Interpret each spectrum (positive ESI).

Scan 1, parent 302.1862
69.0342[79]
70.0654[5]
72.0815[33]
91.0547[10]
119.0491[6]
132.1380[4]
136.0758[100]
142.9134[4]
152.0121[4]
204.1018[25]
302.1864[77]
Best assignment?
Composition C17H24N3O2+; not identified further. Class: Carboxylic acids and derivatives. Estimated probability 0.98. Collision energy 27.5.
Annotated peaks: m/z 69.0342 C4H5O+; m/z 70.0654 C4H8N+; m/z 72.0815 C4H10N+; m/z 91.0547 C7H7+; m/z 119.0491 C8H7O+; m/z 136.0758 C8H10NO+; m/z 204.1018 C12H14NO2+; m/z 302.1864 C17H24N3O2+ (precursor)

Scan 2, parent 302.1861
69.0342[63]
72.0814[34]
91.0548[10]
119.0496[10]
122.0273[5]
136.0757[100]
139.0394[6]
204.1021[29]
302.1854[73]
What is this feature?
Composition C17H24N3O2+; not identified further. Class: Carboxylic acids and derivatives. Estimated probability 0.98. Collision energy 27.5.
Annotated peaks: m/z 69.0342 C4H5O+; m/z 72.0814 C4H10N+; m/z 91.0548 C7H7+; m/z 119.0496 C8H7O+; m/z 136.0757 C8H10NO+; m/z 204.1021 C12H14NO2+; m/z 302.1854 C17H24N3O2+ (precursor)

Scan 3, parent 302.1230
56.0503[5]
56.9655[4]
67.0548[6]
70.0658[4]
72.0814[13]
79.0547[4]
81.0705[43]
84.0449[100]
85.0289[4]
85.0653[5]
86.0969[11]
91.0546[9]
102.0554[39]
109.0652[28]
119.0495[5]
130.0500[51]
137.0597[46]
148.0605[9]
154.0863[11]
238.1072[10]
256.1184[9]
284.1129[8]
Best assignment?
Ion C13H20NO7+, likely [M+H]+ of C13H19NO7; structure open. Estimated probability 0.91. Collision energy 27.5.
Annotated peaks: m/z 56.0503 C3H6N+; m/z 67.0548 C5H7+; m/z 72.0814 C4H10N+; m/z 79.0547 C6H7+; m/z 81.0705 C6H9+; m/z 84.0449 C4H6NO+; m/z 85.0289 C4H5O2+; m/z 85.0653 C5H9O+; m/z 86.0969 C5H12N+; m/z 91.0546 C7H7+; m/z 102.0554 C4H8NO2+; m/z 109.0652 C7H9O+; m/z 119.0495 C8H7O+; m/z 130.0500 C5H8NO3+; m/z 137.0597 C8H9O2+; m/z 148.0605 C5H10NO4+; m/z 154.0863 C8H12NO2+; m/z 238.1072 C12H16NO4+; m/z 256.1184 C12H18NO5+; m/z 284.1129 C13H18NO6+

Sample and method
Source given for the study: Physcomitrium patens
Acquired on: Q Exactive
Project: Reference metabolome of Physcomitrium patens, several tissues, redundant spectra removed
